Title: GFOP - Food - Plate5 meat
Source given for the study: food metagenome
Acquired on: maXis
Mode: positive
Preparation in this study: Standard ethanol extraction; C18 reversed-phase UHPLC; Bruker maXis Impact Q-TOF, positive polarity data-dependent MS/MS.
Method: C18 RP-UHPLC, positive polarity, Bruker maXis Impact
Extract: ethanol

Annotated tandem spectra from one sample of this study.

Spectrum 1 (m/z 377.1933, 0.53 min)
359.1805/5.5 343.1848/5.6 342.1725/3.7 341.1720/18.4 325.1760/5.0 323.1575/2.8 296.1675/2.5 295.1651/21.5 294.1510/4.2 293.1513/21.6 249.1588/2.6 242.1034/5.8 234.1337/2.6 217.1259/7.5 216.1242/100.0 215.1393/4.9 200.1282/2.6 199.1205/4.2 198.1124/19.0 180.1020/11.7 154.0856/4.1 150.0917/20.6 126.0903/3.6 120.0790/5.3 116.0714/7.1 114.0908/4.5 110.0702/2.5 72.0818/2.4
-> Ion C16H29N2O8+, likely [M+H]+ of C16H28N2O8; structure open. Likely class: Carboxylic acids and derivatives.
Assigned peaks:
359.1805 C16H27N2O7+
341.1720 C16H25N2O6+
295.1651 C15H23N2O4+
242.1034 C11H16NO5+
216.1242 C10H18NO4+
215.1393 C10H19N2O3+
198.1124 C10H16NO3+
180.1020 C10H14NO2+
154.0856 C8H12NO2+
150.0917 C9H12NO+
116.0714 C5H10NO2+
114.0908 C6H12NO+

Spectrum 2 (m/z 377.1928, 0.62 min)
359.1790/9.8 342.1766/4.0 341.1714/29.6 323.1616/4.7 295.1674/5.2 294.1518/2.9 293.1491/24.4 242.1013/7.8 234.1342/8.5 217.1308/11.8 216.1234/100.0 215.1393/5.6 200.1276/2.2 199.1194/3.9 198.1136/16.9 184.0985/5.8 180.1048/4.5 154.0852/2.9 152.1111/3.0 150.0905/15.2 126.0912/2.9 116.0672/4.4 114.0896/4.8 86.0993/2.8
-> Ion C16H29N2O8+, likely [M+H]+ of C16H28N2O8; structure open. Likely class: Carboxylic acids and derivatives.
Assigned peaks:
341.1714 C16H25N2O6+
293.1491 C15H21N2O4+
234.1342 C10H20NO5+
216.1234 C10H18NO4+
215.1393 C10H19N2O3+
150.0905 C9H12NO+
Candidates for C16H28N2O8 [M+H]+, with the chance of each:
CC(C)C(NCC(=O)C(O)C(O)C(O)CO)C(=O)N1CCCC1C(=O)O (in silico) 14%
other 86%

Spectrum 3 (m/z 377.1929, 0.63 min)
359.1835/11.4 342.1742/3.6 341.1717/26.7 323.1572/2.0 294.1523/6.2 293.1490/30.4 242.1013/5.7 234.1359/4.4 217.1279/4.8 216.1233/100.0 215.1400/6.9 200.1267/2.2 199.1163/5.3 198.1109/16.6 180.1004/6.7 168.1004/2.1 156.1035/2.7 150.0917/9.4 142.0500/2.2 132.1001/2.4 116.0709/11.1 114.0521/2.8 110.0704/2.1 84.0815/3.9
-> Ion C16H29N2O8+, likely [M+H]+ of C16H28N2O8; structure open. Likely class: Carboxylic acids and derivatives.
Assigned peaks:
341.1717 C16H25N2O6+
293.1490 C15H21N2O4+
216.1233 C10H18NO4+
215.1400 C10H19N2O3+
150.0917 C9H12NO+
116.0709 C5H10NO2+
Candidates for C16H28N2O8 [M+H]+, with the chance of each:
CC(C)C(NCC(=O)C(O)C(O)C(O)CO)C(=O)N1CCCC1C(=O)O (in silico) 14%
other 86%

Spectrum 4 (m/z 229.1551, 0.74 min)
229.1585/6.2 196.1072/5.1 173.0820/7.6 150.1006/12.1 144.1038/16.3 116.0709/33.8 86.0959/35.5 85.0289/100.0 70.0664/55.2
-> The ion is C11H21N2O3+.
Assigned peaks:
116.0709 C5H10NO2+
86.0959 C5H12N+
85.0289 C4H5O2+

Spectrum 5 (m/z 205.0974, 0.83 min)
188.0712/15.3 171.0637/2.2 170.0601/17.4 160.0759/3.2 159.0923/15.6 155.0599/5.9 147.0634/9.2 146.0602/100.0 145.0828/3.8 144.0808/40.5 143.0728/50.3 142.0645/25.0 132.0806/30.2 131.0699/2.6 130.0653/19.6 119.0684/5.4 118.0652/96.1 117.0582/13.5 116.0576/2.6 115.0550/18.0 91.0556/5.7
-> C11H12N2O2, seen as [M+H]+. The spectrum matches Tryptophan, NC(Cc1c[nH]c2ccccc12)C(=O)O (MSI level 2).
Assigned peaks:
188.0712 C11H10NO2+
170.0601 C11H8NO+
159.0923 C10H11N2+ tryptophan immonium
146.0602 C9H8NO+
144.0808 C10H10N+
143.0728 C10H9N+•
142.0645 C10H8N+
132.0806 C9H10N+ (*Cc1c[nH]c2ccccc12)
130.0653 C9H8N+ indolylmethyl (quinolinium)
118.0652 C8H8N+ (*c1c[nH]c2ccccc12)
117.0582 C8H7N+•
115.0550 C9H7+

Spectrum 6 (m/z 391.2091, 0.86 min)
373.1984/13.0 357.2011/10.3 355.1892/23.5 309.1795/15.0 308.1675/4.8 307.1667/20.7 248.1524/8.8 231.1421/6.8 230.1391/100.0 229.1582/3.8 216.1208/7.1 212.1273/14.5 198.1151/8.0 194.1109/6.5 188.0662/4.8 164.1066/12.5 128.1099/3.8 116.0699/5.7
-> Ion C17H31N2O8+, likely [M+H]+ of C17H30N2O8; structure open. Likely class: Carboxylic acids and derivatives.
Assigned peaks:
373.1984 C17H29N2O7+
230.1391 C11H20NO4+
212.1273 C11H18NO3+
164.1066 C10H14NO+
116.0699 C5H10NO2+
Candidates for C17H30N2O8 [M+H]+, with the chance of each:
CC(C)CC(NCC(=O)C(O)C(O)C(O)CO)C(=O)N1CCCC1C(=O)O (in silico) 12%
CCC(C)C(NCC(=O)C(O)C(O)C(O)CO)C(=O)N1CCCC1C(=O)O (in silico) 4%
other 84%

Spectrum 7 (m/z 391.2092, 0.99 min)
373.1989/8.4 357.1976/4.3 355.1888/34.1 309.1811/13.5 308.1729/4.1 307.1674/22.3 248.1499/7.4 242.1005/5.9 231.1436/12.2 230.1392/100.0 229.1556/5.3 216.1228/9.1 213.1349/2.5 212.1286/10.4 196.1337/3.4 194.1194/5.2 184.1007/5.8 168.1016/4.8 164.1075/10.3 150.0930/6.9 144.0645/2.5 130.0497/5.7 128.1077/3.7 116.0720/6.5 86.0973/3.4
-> Ion C17H31N2O8+, likely [M+H]+ of C17H30N2O8; structure open.
Assigned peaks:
309.1811 C16H25N2O4+
248.1499 C11H22NO5+
230.1392 C11H20NO4+
229.1556 C11H21N2O3+
216.1228 C10H18NO4+
212.1286 C11H18NO3+
168.1016 C9H14NO2+
164.1075 C10H14NO+
130.0497 C5H8NO3+
Candidates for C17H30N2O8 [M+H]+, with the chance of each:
CC(C)CC(NCC(=O)C(O)C(O)C(O)CO)C(=O)N1CCCC1C(=O)O (in silico) 17%
CCC(C)C(NCC(=O)C(O)C(O)C(O)CO)C(=O)N1CCCC1C(=O)O (in silico) 3%
other 80%

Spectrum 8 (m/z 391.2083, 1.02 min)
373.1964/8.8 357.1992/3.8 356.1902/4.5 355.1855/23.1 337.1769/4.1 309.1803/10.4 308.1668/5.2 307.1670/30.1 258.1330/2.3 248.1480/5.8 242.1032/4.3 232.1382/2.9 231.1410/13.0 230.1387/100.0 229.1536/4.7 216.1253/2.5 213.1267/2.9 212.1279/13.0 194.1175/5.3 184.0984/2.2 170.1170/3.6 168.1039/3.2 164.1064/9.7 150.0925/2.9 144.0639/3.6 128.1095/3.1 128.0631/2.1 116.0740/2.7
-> Ion C17H31N2O8+, likely [M+H]+ of C17H30N2O8; structure open.
Assigned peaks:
373.1964 C17H29N2O7+
355.1855 C17H27N2O6+
337.1769 C17H25N2O5+
309.1803 C16H25N2O4+
242.1032 C11H16NO5+
230.1387 C11H20NO4+
212.1279 C11H18NO3+
194.1175 C11H16NO2+
164.1064 C10H14NO+
Candidates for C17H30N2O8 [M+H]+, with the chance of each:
CC(C)CC(NCC(=O)C(O)C(O)C(O)CO)C(=O)N1CCCC1C(=O)O (in silico) 17%
CCC(C)C(NCC(=O)C(O)C(O)C(O)CO)C(=O)N1CCCC1C(=O)O (in silico) 3%
other 80%

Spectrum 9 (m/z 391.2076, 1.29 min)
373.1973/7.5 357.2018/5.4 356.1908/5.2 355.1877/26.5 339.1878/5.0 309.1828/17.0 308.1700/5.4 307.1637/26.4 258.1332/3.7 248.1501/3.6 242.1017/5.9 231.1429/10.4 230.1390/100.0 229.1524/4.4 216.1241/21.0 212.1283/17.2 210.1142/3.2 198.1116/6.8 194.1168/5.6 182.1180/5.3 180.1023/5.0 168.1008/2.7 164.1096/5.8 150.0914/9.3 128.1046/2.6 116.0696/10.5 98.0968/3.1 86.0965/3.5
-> Ion C17H31N2O8+, likely [M+H]+ of C17H30N2O8; structure open.
Assigned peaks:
373.1973 C17H29N2O7+
355.1877 C17H27N2O6+
242.1017 C11H16NO5+
230.1390 C11H20NO4+
216.1241 C10H18NO4+
212.1283 C11H18NO3+
198.1116 C10H16NO3+
194.1168 C11H16NO2+
182.1180 C10H16NO2+
180.1023 C10H14NO2+
150.0914 C9H12NO+
Candidates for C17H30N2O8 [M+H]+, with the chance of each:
CC(C)CC(NCC(=O)C(O)C(O)C(O)CO)C(=O)N1CCCC1C(=O)O (in silico) 17%
CCC(C)C(NCC(=O)C(O)C(O)C(O)CO)C(=O)N1CCCC1C(=O)O (in silico) 3%
other 80%

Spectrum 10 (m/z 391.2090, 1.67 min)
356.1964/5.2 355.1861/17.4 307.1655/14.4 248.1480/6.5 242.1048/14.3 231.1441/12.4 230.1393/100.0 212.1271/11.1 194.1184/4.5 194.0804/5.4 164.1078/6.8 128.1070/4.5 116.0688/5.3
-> Ion C17H31N2O8+, likely [M+H]+ of C17H30N2O8; structure open.
Assigned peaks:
355.1861 C17H27N2O6+
307.1655 C16H23N2O4+
242.1048 C14H14N2O2+•
230.1393 C11H20NO4+
194.1184 C11H16NO2+
194.0804 C10H12NO3+
164.1078 C10H14NO+
128.1070 C7H14NO+
Candidates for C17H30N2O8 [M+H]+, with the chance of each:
CC(C)CC(NCC(=O)C(O)C(O)C(O)CO)C(=O)N1CCCC1C(=O)O (in silico) 17%
CCC(C)C(NCC(=O)C(O)C(O)C(O)CO)C(=O)N1CCCC1C(=O)O (in silico) 3%
other 80%

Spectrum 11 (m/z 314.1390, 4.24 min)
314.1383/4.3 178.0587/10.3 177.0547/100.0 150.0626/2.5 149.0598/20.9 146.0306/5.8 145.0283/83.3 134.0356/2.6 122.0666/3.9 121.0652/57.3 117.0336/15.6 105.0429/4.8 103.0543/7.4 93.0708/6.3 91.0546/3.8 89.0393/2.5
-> [M+H]+, C18H19NO4, COc1cc(C=CC(=O)NCCc2ccc(O)cc2)ccc1O, feruloyltyramine [level 2].
Assigned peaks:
314.1383 precursor
177.0547 C10H9O3+ feruloyl acylium
149.0598 C9H9O2+ (*C=Cc1ccc(O)c(OC)c1)
145.0283 C9H5O2+
121.0652 C8H9O+ (*CCc1ccc(O)cc1)
117.0336 C8H5O+
103.0543 C8H7+
93.0708 C7H9+
91.0546 C7H7+ benzyl/tropylium
89.0393 C7H5+

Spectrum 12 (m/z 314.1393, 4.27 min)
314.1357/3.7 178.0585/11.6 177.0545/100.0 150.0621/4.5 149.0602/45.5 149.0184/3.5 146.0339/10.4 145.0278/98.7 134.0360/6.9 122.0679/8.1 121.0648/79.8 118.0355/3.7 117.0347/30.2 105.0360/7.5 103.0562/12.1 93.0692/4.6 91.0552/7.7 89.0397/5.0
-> feruloyltyramine, C18H19NO4, [M+H]+, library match (level 2). SMILES COc1cc(C=CC(=O)NCCc2ccc(O)cc2)ccc1O.
Assigned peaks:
314.1357 precursor
177.0545 C10H9O3+ feruloyl acylium
149.0602 C9H9O2+ (*C=Cc1ccc(O)c(OC)c1)
145.0278 C9H5O2+
121.0648 C8H9O+ (*CCc1ccc(O)cc1)
93.0692 C7H9+
91.0552 C7H7+ benzyl/tropylium

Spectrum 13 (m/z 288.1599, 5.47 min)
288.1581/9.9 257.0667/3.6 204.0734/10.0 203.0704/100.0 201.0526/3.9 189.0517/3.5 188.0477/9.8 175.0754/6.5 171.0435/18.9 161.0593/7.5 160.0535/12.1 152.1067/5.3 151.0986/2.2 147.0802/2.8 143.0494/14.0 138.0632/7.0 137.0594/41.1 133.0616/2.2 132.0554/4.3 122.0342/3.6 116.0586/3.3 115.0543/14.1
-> The ion is C17H22NO3+.
Assigned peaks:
288.1581 precursor
203.0704 C12H11O3+
175.0754 C11H11O2+
171.0435 C11H7O2+
161.0593 C10H9O2+
152.1067 C9H14NO+
143.0494 C10H7O+
137.0594 C8H9O2+
115.0543 C9H7+

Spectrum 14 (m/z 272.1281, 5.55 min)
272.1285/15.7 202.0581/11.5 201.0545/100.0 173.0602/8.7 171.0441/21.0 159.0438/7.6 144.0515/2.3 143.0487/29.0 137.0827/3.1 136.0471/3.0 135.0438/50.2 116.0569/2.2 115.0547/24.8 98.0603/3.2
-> [M+H]+ of Piperyline (C16H17NO3); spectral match. O=C(C=CC=Cc1ccc2c(c1)OCO2)N1CCCC1.
Assigned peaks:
272.1285 precursor
201.0545 C12H9O3+ (*C(=O)C=CC=Cc1ccc2c(c1)OCO2)
173.0602 C11H9O2+ (*C=CC=Cc1ccc2c(c1)OCO2)
171.0441 C11H7O2+
159.0438 C10H7O2+
143.0487 C10H7O+
135.0438 C8H7O2+
115.0547 C9H7+
98.0603 C5H8NO+ (*C(=O)N1CCCC1)

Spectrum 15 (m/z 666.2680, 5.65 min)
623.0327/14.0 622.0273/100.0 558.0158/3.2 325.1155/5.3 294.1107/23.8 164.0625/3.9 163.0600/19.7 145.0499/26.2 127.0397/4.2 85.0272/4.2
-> Unknown.

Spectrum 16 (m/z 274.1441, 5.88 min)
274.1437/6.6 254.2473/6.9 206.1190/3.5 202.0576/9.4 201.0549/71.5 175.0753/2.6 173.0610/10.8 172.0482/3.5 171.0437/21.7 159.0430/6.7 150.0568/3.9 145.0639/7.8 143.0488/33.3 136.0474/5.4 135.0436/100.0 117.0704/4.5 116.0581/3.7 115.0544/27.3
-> C16H19NO3, seen as [M+H]+. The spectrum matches Piperlonguminine, CC(C)CNC(=O)C=CC=Cc1ccc2c(c1)OCO2 (MSI level 2).
Assigned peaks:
274.1437 precursor
201.0549 C12H9O3+ (*C(=O)C=CC=Cc1ccc2c(c1)OCO2)
175.0753 C11H11O2+ (*C=CC=Cc1ccc2c(c1)OCO2)
171.0437 C11H7O2+
143.0488 C10H7O+
135.0436 C8H7O2+
117.0704 C9H9+
115.0544 C9H7+

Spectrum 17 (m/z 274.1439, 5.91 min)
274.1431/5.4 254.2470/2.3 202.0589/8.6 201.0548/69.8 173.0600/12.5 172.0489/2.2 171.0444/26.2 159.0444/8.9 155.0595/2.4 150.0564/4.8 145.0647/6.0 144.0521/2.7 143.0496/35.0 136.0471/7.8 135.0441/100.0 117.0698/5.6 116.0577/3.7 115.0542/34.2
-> C16H19NO3, seen as [M+H]+. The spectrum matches Piperlonguminine, CC(C)CNC(=O)C=CC=Cc1ccc2c(c1)OCO2 (MSI level 2).
Assigned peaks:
274.1431 precursor
201.0548 C12H9O3+ (*C(=O)C=CC=Cc1ccc2c(c1)OCO2)
173.0600 C11H9O2+ (*C=CC=Cc1ccc2c(c1)OCO2)
171.0444 C11H7O2+
159.0444 C10H7O2+
145.0647 C10H9O+
143.0496 C10H7O+
135.0441 C8H7O2+
117.0698 C9H9+
115.0542 C9H7+

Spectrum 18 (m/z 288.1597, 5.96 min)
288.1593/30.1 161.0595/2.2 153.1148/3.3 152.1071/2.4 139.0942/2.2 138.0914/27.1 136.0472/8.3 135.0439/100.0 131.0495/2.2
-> Neutral formula C17H21NO3 ([M+H]+); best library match Piperanine, SMILES C(C=CC(=O)N1CCCCC1)Cc1ccc2c(c1)OCO2.
Assigned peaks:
288.1593 precursor
161.0595 C10H9O2+
152.1071 C9H14NO+ (*CC=CC(=O)N1CCCCC1)
138.0914 C8H12NO+ (*C=CC(=O)N1CCCCC1)
135.0439 C8H7O2+ methylenedioxybenzyl or methoxybenzoyl
131.0495 C9H7O+

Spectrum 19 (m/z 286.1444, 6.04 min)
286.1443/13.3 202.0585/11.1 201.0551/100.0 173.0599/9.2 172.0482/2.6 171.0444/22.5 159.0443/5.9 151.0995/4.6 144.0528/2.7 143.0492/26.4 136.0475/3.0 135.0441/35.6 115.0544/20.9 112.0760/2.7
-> [M+H]+, C17H19NO3, C(=CC=CC(=O)N1CCCCC1)c1ccc2c(c1)OCO2, Piperine [level 2].
Assigned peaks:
286.1443 precursor
201.0551 C12H9O3+ (*C(=O)C=CC=Cc1ccc2c(c1)OCO2)
173.0599 C11H9O2+ (*C=CC=Cc1ccc2c(c1)OCO2)
171.0444 C11H7O2+
159.0443 C10H7O2+
143.0492 C10H7O+
135.0441 C8H7O2+
115.0544 C9H7+
112.0760 C6H10NO+ (*C(=O)N1CCCCC1)

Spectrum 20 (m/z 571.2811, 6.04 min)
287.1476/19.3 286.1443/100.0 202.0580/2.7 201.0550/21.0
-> The ion is C34H39N2O6+. Likely class: Benzodioxoles.
Assigned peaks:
286.1443 C17H20NO3+
201.0550 C12H9O3+
